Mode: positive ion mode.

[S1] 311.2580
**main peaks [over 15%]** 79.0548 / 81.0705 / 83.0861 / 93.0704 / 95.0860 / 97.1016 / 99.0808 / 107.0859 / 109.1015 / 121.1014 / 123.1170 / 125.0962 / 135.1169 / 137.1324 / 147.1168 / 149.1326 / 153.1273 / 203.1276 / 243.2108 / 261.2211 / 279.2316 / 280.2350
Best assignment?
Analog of FA 18:2;O; mass difference +14.0157, +CH2. So [M+H]+ of C19H34O3. Probably one more CH2 (methylated form or homolog); the site is not known. Treat the relationship as a lead only. Retention 5.7 min.
Fragment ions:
- 79.0548 = C6H7+
- 81.0705 = C6H9+
- 83.0861 = C6H11+
- 93.0704 = C7H9+
- 95.0860 = C7H11+
- 97.1016 = C7H13+
- 99.0808 = C6H11O+
- 107.0859 = C8H11+
- 109.1015 = C8H13+
- 125.0962 = C8H13O+ (loss of C11H22O2)
- 135.1169 = C10H15+ (loss of C9H20O3)
- 137.1324 = C10H17+ (loss of C9H18O3)
- 147.1168 = C11H15+ (loss of C8H20O3)
- 149.1326 = C11H17+ (loss of C8H18O3)
- 153.1273 = C10H17O+ (loss of C9H18O2)
- 243.2108 = C18H27+ (loss of CH8O3)
- 261.2211 = C18H29O+ (loss of CH6O2)
- 279.2316 = C18H31O2+ (loss of CH4O)

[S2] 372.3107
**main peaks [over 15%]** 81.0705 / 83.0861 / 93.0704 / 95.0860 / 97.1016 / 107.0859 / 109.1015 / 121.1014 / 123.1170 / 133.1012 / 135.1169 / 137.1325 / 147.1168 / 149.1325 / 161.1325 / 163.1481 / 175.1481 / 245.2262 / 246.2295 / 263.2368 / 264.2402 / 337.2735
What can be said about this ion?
MG 18:2, C21H38O4, [M+NH4]+ (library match). Class: monoacylglycerol. Retention 5.6 min.
Fragment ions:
- 81.0705 = C6H9+
- 83.0861 = C6H11+
- 93.0704 = C7H9+
- 95.0860 = C7H11+
- 97.1016 = C7H13+
- 107.0859 = C8H11+
- 109.1015 = C8H13+
- 133.1012 = C10H13+
- 135.1169 = C10H15+
- 137.1325 = C10H17+
- 147.1168 = C11H15+
- 149.1325 = C11H17+
- 161.1325 = C12H17+
- 163.1481 = C12H19+
- 175.1481 = C13H19+ (loss of C8H23NO4)
- 245.2262 = C18H29+ (loss of C3H13NO4)
- 263.2368 = C18H31O+ (loss of C3H11NO3)
- 337.2735 = C21H37O3+ (loss of H2O + NH3)

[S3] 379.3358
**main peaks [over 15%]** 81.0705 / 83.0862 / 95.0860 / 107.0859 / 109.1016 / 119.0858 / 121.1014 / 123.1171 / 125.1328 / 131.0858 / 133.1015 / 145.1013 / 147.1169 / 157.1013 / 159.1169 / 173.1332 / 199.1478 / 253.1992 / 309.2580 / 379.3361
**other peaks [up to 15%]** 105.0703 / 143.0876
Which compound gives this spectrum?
The ion is C28H43+. Class: Steroids and steroid derivatives. Retention 6.3 min.
Structure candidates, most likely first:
- Ergosterol, CC(C)C(C)C=CC(C)C1CCC2C3=CC=C4CC(O)CCC4(C)C3CCC21C as [M+H-H2O]+, p=26%
- CC(C)C(C)C=CC(C)C1CCC2C3C(O)C=C4CC(O)CCC4(C)C3CCC12C as [M+H-2H2O]+, p=8%
- CC1=C(C=CC2=CCCC3(C)C2CCC3C(C)C=CC(C)C(C)C)CC(O)CC1 as [M+H-H2O]+, p=4%
- ergosta-7,22-diene-3beta,6beta-diol, CC(C)C(C)C=CC(C)C1CCC2C3=CC(O)C4CC(O)CCC4(C)C3CCC21C as [M+H-2H2O]+, p=3%
- not listed, p=59%
Fragment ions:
- 81.0705 = C6H9+
- 83.0862 = C6H11+
- 95.0860 = C7H11+
- 105.0703 = C8H9+
- 107.0859 = C8H11+
- 109.1016 = C8H13+
- 119.0858 = C9H11+
- 125.1328 = C9H17+
- 131.0858 = C10H11+
- 133.1015 = C10H13+
- 145.1013 = C11H13+
- 147.1169 = C11H15+
- 157.1013 = C12H13+
- 159.1169 = C12H15+
- 173.1332 = C13H17+
- 199.1478 = C15H19+ (loss of C13H24)
- 309.2580 = C23H33+ (loss of C5H10)
- 379.3361 = C28H43+ precursor

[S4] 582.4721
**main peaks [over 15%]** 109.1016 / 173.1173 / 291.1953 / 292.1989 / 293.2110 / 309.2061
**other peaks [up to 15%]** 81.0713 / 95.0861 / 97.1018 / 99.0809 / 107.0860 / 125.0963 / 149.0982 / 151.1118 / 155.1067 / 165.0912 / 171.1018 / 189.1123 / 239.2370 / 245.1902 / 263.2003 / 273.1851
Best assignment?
Likely formula C34H60O6 ([M+NH4]+, ion C34H64NO6+). Retention 6.3 min.
Fragment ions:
- 95.0861 = C7H11+
- 97.1018 = C7H13+
- 99.0809 = C6H11O+
- 107.0860 = C8H11+
- 109.1016 = C8H13+
- 125.0963 = C8H13O+
- 151.1118 = C10H15O+
- 155.1067 = C9H15O2+
- 165.0912 = C10H13O2+
- 171.1018 = C9H15O3+
- 173.1173 = C9H17O3+
- 189.1123 = C9H17O4+
- 239.2370 = C16H31O+
- 245.1902 = C17H25O+
- 263.2003 = C17H27O2+
- 273.1851 = C18H25O2+
- 291.1953 = C18H27O3+
- 293.2110 = C18H29O3+
- 309.2061 = C18H29O4+

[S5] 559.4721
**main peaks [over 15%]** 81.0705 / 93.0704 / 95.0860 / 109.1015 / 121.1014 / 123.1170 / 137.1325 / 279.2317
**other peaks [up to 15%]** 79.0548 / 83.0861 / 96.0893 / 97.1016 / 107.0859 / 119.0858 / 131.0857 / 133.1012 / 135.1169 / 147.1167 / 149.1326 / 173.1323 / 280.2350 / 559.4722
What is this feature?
Tentative composition C36H63O4+. Retention 6.3 min.
Fragment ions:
- 79.0548 = C6H7+
- 81.0705 = C6H9+
- 83.0861 = C6H11+
- 93.0704 = C7H9+
- 95.0860 = C7H11+
- 97.1016 = C7H13+
- 107.0859 = C8H11+
- 109.1015 = C8H13+
- 119.0858 = C9H11+
- 131.0857 = C10H11+
- 133.1012 = C10H13+
- 135.1169 = C10H15+
- 137.1325 = C10H17+
- 147.1167 = C11H15+
- 149.1326 = C11H17+
- 173.1323 = C13H17+
- 279.2317 = C18H31O2+
- 559.4722 = C36H63O4+ precursor

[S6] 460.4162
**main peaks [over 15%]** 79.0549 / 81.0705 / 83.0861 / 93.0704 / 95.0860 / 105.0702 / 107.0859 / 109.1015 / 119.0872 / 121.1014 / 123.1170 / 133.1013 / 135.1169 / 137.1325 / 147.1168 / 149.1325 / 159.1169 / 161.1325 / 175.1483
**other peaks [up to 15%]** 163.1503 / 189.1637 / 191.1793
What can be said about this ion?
Likely formula C30H50O2 ([M+NH4]+, ion C30H54NO2+). Class: Prenol lipids. Retention 6.2 min.
Structure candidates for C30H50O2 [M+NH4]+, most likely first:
- diepoxysqualene, CC(=CCCC=C(C)CCC=C(C)CCC1OC1(C)C)CCC=C(C)CCC1OC1(C)C, p=20%
- CC(=CCCC=C(C)CCC1OC1(C)C)CCC=C(C)CCC=C(C)CCC1OC1(C)C, p=3%
- not listed, p=77%
Fragment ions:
- 79.0549 = C6H7+
- 81.0705 = C6H9+
- 83.0861 = C6H11+
- 93.0704 = C7H9+
- 95.0860 = C7H11+
- 105.0702 = C8H9+
- 107.0859 = C8H11+
- 109.1015 = C8H13+
- 133.1013 = C10H13+
- 135.1169 = C10H15+
- 137.1325 = C10H17+
- 147.1168 = C11H15+
- 149.1325 = C11H17+
- 159.1169 = C12H15+
- 161.1325 = C12H17+
- 175.1483 = C13H19+
- 189.1637 = C14H21+
- 191.1793 = C14H23+

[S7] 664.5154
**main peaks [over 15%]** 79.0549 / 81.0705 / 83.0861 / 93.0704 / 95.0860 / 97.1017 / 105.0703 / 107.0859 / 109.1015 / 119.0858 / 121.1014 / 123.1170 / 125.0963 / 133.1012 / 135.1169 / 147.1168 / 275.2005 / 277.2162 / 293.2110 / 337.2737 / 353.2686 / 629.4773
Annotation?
Tentative composition C39H70NO7+. Retention 6.3 min.
Fragment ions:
- 79.0549 = C6H7+
- 81.0705 = C6H9+
- 83.0861 = C6H11+
- 93.0704 = C7H9+
- 95.0860 = C7H11+
- 97.1017 = C7H13+
- 105.0703 = C8H9+
- 107.0859 = C8H11+
- 109.1015 = C8H13+
- 119.0858 = C9H11+
- 125.0963 = C8H13O+
- 133.1012 = C10H13+
- 135.1169 = C10H15+
- 147.1168 = C11H15+
- 275.2005 = C18H27O2+
- 277.2162 = C18H29O2+
- 293.2110 = C18H29O3+
- 337.2737 = C21H37O3+
- 353.2686 = C21H37O4+
- 629.4773 = C39H65O6+ (loss of H2O + NH3)

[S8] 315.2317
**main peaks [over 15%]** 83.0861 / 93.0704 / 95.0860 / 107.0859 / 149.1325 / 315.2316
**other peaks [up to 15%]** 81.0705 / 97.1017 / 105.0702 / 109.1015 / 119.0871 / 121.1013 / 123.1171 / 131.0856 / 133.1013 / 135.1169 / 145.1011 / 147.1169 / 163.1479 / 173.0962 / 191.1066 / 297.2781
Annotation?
The ion is C21H31O2+. Retention 5.7 min.
Fragment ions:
- 81.0705 = C6H9+
- 83.0861 = C6H11+
- 93.0704 = C7H9+
- 95.0860 = C7H11+
- 97.1017 = C7H13+
- 105.0702 = C8H9+
- 107.0859 = C8H11+
- 109.1015 = C8H13+
- 131.0856 = C10H11+ (loss of C11H20O2)
- 133.1013 = C10H13+ (loss of C11H18O2)
- 135.1169 = C10H15+ (loss of C11H16O2)
- 145.1011 = C11H13+ (loss of C10H18O2)
- 147.1169 = C11H15+ (loss of C10H16O2)
- 149.1325 = C11H17+ (loss of C10H14O2)
- 163.1479 = C12H19+ (loss of C9H12O2)
- 173.0962 = C12H13O+ (loss of C9H18O)
- 191.1066 = C12H15O2+ (loss of C9H16)
- 315.2316 = C21H31O2+ precursor

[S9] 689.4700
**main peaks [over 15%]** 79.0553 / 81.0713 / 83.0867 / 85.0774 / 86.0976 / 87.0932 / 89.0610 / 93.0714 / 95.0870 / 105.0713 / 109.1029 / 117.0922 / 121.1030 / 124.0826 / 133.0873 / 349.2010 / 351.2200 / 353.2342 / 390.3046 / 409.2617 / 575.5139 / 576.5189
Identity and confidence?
No confident match or formula. Retention 6.4 min.

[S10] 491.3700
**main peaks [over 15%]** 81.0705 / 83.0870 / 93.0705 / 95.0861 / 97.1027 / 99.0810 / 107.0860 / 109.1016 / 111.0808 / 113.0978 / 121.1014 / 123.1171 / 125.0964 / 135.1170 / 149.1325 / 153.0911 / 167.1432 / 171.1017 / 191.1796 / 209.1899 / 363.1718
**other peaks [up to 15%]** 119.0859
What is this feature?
The ion is C30H51O5+. Retention 6.0 min.
Fragment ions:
- 81.0705 = C6H9+
- 93.0705 = C7H9+
- 95.0861 = C7H11+
- 99.0810 = C6H11O+
- 107.0860 = C8H11+
- 109.1016 = C8H13+
- 111.0808 = C7H11O+
- 119.0859 = C9H11+
- 125.0964 = C8H13O+
- 135.1170 = C10H15+
- 149.1325 = C11H17+
- 153.0911 = C9H13O2+
- 167.1432 = C11H19O+
- 171.1017 = C9H15O3+
- 191.1796 = C14H23+
- 209.1899 = C14H25O+

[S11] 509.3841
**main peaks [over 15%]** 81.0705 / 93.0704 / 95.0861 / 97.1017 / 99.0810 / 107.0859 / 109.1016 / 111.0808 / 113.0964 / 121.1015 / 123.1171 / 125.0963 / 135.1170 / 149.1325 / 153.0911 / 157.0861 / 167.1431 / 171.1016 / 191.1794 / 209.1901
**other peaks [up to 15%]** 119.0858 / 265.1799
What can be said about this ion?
The ion is C30H53O6+. Retention 6.0 min.
Fragment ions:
- 81.0705 = C6H9+
- 93.0704 = C7H9+
- 95.0861 = C7H11+
- 97.1017 = C7H13+
- 99.0810 = C6H11O+
- 107.0859 = C8H11+
- 109.1016 = C8H13+
- 111.0808 = C7H11O+
- 113.0964 = C7H13O+
- 119.0858 = C9H11+
- 125.0963 = C8H13O+
- 135.1170 = C10H15+
- 149.1325 = C11H17+
- 153.0911 = C9H13O2+
- 157.0861 = C8H13O3+
- 167.1431 = C11H19O+
- 171.1016 = C9H15O3+
- 191.1794 = C14H23+
- 209.1901 = C14H25O+
- 265.1799 = C16H25O3+

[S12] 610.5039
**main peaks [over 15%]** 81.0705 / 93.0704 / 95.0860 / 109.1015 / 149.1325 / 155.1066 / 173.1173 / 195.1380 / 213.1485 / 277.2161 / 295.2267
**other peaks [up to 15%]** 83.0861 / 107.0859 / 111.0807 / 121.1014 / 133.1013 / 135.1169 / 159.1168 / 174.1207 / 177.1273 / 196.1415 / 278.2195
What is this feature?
Likely formula C36H64O6 ([M+NH4]+, ion C36H68NO6+). Retention 6.1 min.
Fragment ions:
- 81.0705 = C6H9+
- 83.0861 = C6H11+
- 93.0704 = C7H9+
- 95.0860 = C7H11+
- 107.0859 = C8H11+
- 109.1015 = C8H13+
- 111.0807 = C7H11O+
- 133.1013 = C10H13+
- 135.1169 = C10H15+
- 149.1325 = C11H17+
- 155.1066 = C9H15O2+
- 159.1168 = C12H15+
- 173.1173 = C9H17O3+
- 177.1273 = C12H17O+
- 195.1380 = C12H19O2+
- 213.1485 = C12H21O3+
- 277.2161 = C18H29O2+
- 295.2267 = C18H31O3+

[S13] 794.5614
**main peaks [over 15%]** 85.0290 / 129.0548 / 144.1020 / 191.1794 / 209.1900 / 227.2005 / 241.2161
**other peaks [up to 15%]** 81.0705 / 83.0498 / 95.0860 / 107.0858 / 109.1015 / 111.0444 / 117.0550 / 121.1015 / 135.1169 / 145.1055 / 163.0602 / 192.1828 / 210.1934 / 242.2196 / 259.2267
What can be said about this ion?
The ion is C41H80NO13+. Retention 6.3 min.
Fragment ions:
- 81.0705 = C6H9+
- 83.0498 = C5H7O+
- 85.0290 = C4H5O2+
- 95.0860 = C7H11+
- 107.0858 = C8H11+
- 109.1015 = C8H13+
- 111.0444 = C6H7O2+
- 117.0550 = C5H9O3+
- 129.0548 = C6H9O3+
- 135.1169 = C10H15+
- 163.0602 = C6H11O5+
- 191.1794 = C14H23+
- 209.1900 = C14H25O+
- 227.2005 = C14H27O2+
- 241.2161 = C15H29O2+
- 259.2267 = C15H31O3+

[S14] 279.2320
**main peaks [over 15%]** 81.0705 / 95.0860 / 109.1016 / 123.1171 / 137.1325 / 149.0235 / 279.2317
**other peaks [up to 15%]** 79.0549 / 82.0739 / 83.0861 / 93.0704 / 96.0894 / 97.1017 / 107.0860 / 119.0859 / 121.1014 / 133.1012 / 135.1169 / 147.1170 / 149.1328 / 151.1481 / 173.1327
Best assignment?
[M+H]+ of FA 18:3, C18H30O2; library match, given at the level the spectrum supports. Double-bond position and branching are not determined. Retention 6.1 min.
Fragment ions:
- 79.0549 = C6H7+
- 81.0705 = C6H9+ (loss of C12H22O2)
- 83.0861 = C6H11+ (loss of C12H20O2)
- 93.0704 = C7H9+ (loss of C11H22O2)
- 95.0860 = C7H11+ (loss of C11H20O2)
- 97.1017 = C7H13+ (loss of C11H18O2)
- 107.0860 = C8H11+ (loss of C10H20O2)
- 109.1016 = C8H13+ (loss of C10H18O2)
- 119.0859 = C9H11+ (loss of C9H20O2)
- 133.1012 = C10H13+ (loss of C8H18O2)
- 135.1169 = C10H15+ (loss of C8H16O2)
- 137.1325 = C10H17+ (loss of C8H14O2)
- 147.1170 = C11H15+ (loss of C7H16O2)
- 149.1328 = C11H17+ (loss of C7H14O2)
- 151.1481 = C11H19+ (loss of C7H12O2)
- 279.2317 = C18H31O2+ precursor

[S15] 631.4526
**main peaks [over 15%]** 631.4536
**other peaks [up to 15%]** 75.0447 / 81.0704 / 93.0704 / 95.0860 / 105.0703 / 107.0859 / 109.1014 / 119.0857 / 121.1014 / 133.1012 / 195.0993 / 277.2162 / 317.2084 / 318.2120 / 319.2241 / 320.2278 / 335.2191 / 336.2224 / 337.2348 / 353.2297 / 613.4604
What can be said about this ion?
Likely formula C36H64O7 ([M+Na]+, ion C36H64NaO7+). Class: Fatty Acyls. Retention 5.8 min.
Fragment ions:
- 75.0447 = C3H7O2+
- 81.0704 = C6H9+
- 93.0704 = C7H9+
- 95.0860 = C7H11+
- 105.0703 = C8H9+
- 107.0859 = C8H11+
- 109.1014 = C8H13+
- 119.0857 = C9H11+
- 133.1012 = C10H13+
- 195.0993 = C9H16NaO3+
- 277.2162 = C18H29O2+
- 317.2084 = C18H30NaO3+
- 319.2241 = C18H32NaO3+
- 335.2191 = C18H32NaO4+
- 337.2348 = C18H34NaO4+
- 353.2297 = C18H34NaO5+
- 631.4536 = C36H64NaO7+ precursor

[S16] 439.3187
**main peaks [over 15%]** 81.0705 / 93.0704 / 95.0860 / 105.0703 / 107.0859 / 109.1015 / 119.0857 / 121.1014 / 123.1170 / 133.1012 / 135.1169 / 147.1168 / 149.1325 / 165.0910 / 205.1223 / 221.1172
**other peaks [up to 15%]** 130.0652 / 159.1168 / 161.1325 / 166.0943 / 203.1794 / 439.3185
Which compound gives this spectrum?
Level 4: C29H42O3 | [M+H]+. Retention 5.6 min.
Fragment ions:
- 81.0705 = C6H9+
- 93.0704 = C7H9+
- 95.0860 = C7H11+
- 105.0703 = C8H9+
- 107.0859 = C8H11+
- 109.1015 = C8H13+
- 119.0857 = C9H11+
- 133.1012 = C10H13+
- 135.1169 = C10H15+
- 147.1168 = C11H15+
- 149.1325 = C11H17+
- 159.1168 = C12H15+
- 161.1325 = C12H17+
- 165.0910 = C10H13O2+
- 203.1794 = C15H23+
- 205.1223 = C13H17O2+
- 221.1172 = C13H17O3+
- 439.3185 = C29H43O3+ precursor

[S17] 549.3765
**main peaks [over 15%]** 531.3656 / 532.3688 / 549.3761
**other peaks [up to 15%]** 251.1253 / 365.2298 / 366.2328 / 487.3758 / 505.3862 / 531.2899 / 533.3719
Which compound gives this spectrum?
Likely formula C30H54O7 ([M+Na]+, ion C30H54NaO7+). Retention 5.8 min.
Fragment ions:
- 251.1253 = C12H20NaO4+
- 365.2298 = C19H34NaO5+ (loss of C11H20O2)
- 487.3758 = C29H52NaO4+ (loss of CH2O3)
- 505.3862 = C29H54NaO5+ (loss of CO2)
- 531.3656 = C30H52NaO6+ (loss of H2O)
- 549.3761 = C30H54NaO7+ precursor

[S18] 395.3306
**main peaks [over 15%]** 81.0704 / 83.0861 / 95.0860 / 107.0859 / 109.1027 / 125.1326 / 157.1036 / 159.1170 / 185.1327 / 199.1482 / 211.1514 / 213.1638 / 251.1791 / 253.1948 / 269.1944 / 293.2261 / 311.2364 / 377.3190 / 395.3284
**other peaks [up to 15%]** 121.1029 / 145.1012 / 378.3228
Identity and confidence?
The ion is C28H43O+. Class: Steroids and steroid derivatives. Retention 6.1 min.
Structure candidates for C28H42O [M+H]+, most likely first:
- CC(C)C(C)C=CC(C)C1CC=C2C3=C(CCC21C)C1(C)CCC(O)CC1=CC3, p=20%
- not listed, p=80%
Fragment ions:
- 81.0704 = C6H9+
- 83.0861 = C6H11+
- 95.0860 = C7H11+
- 107.0859 = C8H11+
- 125.1326 = C9H17+
- 145.1012 = C11H13+
- 159.1170 = C12H15+
- 185.1327 = C14H17+
- 199.1482 = C15H19+ (loss of C13H24O)
- 213.1638 = C16H21+ (loss of C12H22O)
- 251.1791 = C19H23+ (loss of C9H20O)
- 253.1948 = C19H25+ (loss of C9H18O)
- 293.2261 = C22H29+ (loss of C6H14O)
- 311.2364 = C22H31O+ (loss of C6H12)
- 395.3284 = C28H43O+ precursor

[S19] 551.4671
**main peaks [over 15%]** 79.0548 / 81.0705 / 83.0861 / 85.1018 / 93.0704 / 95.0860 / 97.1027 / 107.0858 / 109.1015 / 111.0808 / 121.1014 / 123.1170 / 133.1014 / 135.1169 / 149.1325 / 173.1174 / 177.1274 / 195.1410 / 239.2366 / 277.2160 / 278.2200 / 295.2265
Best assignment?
Tentative composition C34H63O5+. Retention 6.3 min.
Fragment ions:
- 79.0548 = C6H7+
- 81.0705 = C6H9+
- 83.0861 = C6H11+
- 85.1018 = C6H13+
- 93.0704 = C7H9+
- 95.0860 = C7H11+
- 107.0858 = C8H11+
- 109.1015 = C8H13+
- 111.0808 = C7H11O+
- 133.1014 = C10H13+
- 135.1169 = C10H15+
- 149.1325 = C11H17+
- 173.1174 = C9H17O3+
- 177.1274 = C12H17O+
- 239.2366 = C16H31O+
- 277.2160 = C18H29O2+
- 295.2265 = C18H31O3+

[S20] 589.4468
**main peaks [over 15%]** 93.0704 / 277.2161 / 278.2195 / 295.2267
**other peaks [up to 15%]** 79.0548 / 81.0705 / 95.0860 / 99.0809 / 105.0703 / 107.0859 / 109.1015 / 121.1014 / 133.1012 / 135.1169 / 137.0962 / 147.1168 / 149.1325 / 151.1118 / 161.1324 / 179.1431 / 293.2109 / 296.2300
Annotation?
The ion is C36H61O6+. Retention 5.9 min.
Fragment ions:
- 79.0548 = C6H7+
- 81.0705 = C6H9+
- 93.0704 = C7H9+
- 95.0860 = C7H11+
- 99.0809 = C6H11O+
- 105.0703 = C8H9+
- 107.0859 = C8H11+
- 109.1015 = C8H13+
- 133.1012 = C10H13+
- 135.1169 = C10H15+
- 137.0962 = C9H13O+
- 147.1168 = C11H15+
- 149.1325 = C11H17+
- 151.1118 = C10H15O+
- 161.1324 = C12H17+
- 179.1431 = C12H19O+
- 277.2161 = C18H29O2+
- 293.2109 = C18H29O3+
- 295.2267 = C18H31O3+

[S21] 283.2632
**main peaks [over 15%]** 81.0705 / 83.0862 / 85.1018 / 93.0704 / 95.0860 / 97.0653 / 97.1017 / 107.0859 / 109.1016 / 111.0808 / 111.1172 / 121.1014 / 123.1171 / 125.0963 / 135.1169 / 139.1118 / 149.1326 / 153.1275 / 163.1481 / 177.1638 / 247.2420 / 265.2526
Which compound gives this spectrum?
The ion is C18H35O2+. Retention 5.9 min.
Fragment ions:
- 81.0705 = C6H9+
- 83.0862 = C6H11+
- 85.1018 = C6H13+ (loss of C12H22O2)
- 93.0704 = C7H9+ (loss of C11H26O2)
- 95.0860 = C7H11+ (loss of C11H24O2)
- 97.0653 = C6H9O+ (loss of C12H26O)
- 97.1017 = C7H13+ (loss of C11H22O2)
- 107.0859 = C8H11+ (loss of C10H24O2)
- 109.1016 = C8H13+ (loss of C10H22O2)
- 111.0808 = C7H11O+ (loss of C11H24O)
- 111.1172 = C8H15+ (loss of C10H20O2)
- 125.0963 = C8H13O+ (loss of C10H22O)
- 135.1169 = C10H15+ (loss of C8H20O2)
- 139.1118 = C9H15O+ (loss of C9H20O)
- 149.1326 = C11H17+ (loss of C7H18O2)
- 153.1275 = C10H17O+ (loss of C8H18O)
- 247.2420 = C18H31+ (loss of 2 H2O)
- 265.2526 = C18H33O+ (loss of H2O)

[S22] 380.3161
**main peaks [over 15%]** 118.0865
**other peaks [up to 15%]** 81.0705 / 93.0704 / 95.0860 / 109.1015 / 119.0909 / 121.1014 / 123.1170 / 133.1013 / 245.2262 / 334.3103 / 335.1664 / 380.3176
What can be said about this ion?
FA 18:2 amide of valine, C23H41NO3, [M+H]+ (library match). Class: N-acyl amide. Retention 5.7 min.
Fragment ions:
- 81.0705 = C6H9+
- 93.0704 = C7H9+
- 95.0860 = C7H11+
- 109.1015 = C8H13+
- 118.0865 = C5H12NO2+
- 133.1013 = C10H13+
- 245.2262 = C18H29+ (loss of C5H13NO3)
- 334.3103 = C22H40NO+ (loss of CH2O2)
- 380.3176 = C23H42NO3+ precursor

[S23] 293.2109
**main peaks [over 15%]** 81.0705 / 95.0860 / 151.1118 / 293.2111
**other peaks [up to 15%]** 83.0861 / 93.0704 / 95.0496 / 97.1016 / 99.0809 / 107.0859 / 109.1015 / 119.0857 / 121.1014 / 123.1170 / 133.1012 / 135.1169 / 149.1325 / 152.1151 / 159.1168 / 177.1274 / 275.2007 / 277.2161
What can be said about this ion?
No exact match. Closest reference: FA 18:3;O ([M+H-H2O]+ 277.2162), shifted by +15.9949 (+O). Ion formula C18H29O3+. The formula is firmer than the structure. Retention 5.6 min.
Fragment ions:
- 81.0705 = C6H9+
- 83.0861 = C6H11+
- 93.0704 = C7H9+
- 95.0496 = C6H7O+ (loss of C12H22O2)
- 95.0860 = C7H11+ (loss of C11H18O3)
- 97.1016 = C7H13+ (loss of C11H16O3)
- 99.0809 = C6H11O+ (loss of C12H18O2)
- 107.0859 = C8H11+ (loss of C10H18O3)
- 109.1015 = C8H13+ (loss of C10H16O3)
- 119.0857 = C9H11+ (loss of C9H18O3)
- 133.1012 = C10H13+ (loss of C8H16O3)
- 135.1169 = C10H15+ (loss of C8H14O3)
- 149.1325 = C11H17+ (loss of C7H12O3)
- 151.1118 = C10H15O+ (loss of C8H14O2)
- 159.1168 = C12H15+ (loss of C6H14O3)
- 177.1274 = C12H17O+ (loss of C6H12O2)
- 275.2007 = C18H27O2+ (loss of H2O)
- 293.2111 = C18H29O3+ precursor

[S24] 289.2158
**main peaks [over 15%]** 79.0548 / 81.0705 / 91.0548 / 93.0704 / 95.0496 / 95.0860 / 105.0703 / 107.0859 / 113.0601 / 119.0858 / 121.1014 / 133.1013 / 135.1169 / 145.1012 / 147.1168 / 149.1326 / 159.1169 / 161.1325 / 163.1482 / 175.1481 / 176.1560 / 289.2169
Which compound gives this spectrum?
The ion is C19H29O2+. Retention 5.6 min.
Fragment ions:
- 79.0548 = C6H7+
- 81.0705 = C6H9+
- 91.0548 = C7H7+ (loss of C12H22O2)
- 93.0704 = C7H9+ (loss of C12H20O2)
- 95.0496 = C6H7O+ (loss of C13H22O)
- 95.0860 = C7H11+ (loss of C12H18O2)
- 105.0703 = C8H9+ (loss of C11H20O2)
- 107.0859 = C8H11+ (loss of C11H18O2)
- 113.0601 = C6H9O2+ (loss of C13H20)
- 119.0858 = C9H11+ (loss of C10H18O2)
- 133.1013 = C10H13+ (loss of C9H16O2)
- 135.1169 = C10H15+ (loss of C9H14O2)
- 145.1012 = C11H13+ (loss of C8H16O2)
- 147.1168 = C11H15+ (loss of C8H14O2)
- 149.1326 = C11H17+ (loss of C8H12O2)
- 159.1169 = C12H15+ (loss of C7H14O2)
- 161.1325 = C12H17+ (loss of C7H12O2)
- 163.1482 = C12H19+ (loss of C7H10O2)
- 175.1481 = C13H19+ (loss of C6H10O2)
- 176.1560 = C13H20+•
- 289.2169 = C19H29O2+ precursor

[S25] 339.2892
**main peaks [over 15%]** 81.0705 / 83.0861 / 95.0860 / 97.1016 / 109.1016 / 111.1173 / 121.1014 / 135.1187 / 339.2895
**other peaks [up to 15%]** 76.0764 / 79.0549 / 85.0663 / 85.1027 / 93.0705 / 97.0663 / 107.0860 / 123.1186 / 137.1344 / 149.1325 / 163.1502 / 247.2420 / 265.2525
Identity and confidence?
The ion is C21H39O3+. Possibly formed in the source. Retention 5.8 min.
Fragment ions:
- 79.0549 = C6H7+
- 81.0705 = C6H9+
- 83.0861 = C6H11+
- 93.0705 = C7H9+
- 95.0860 = C7H11+
- 97.1016 = C7H13+
- 107.0860 = C8H11+
- 109.1016 = C8H13+
- 111.1173 = C8H15+
- 149.1325 = C11H17+ (loss of C10H22O3)
- 247.2420 = C18H31+ (loss of C3H8O3)
- 265.2525 = C18H33O+ (loss of C3H6O2)
- 339.2895 = C21H39O3+ precursor

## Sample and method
Organism or sample type: Zea mays
Mass spectrometer: Q-Exactive
Study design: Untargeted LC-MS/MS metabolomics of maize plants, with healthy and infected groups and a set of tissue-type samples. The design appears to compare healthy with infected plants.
This injection: method: Q-Exactive LC-MS/MS; health: healthy
Project: 3D-Maize I
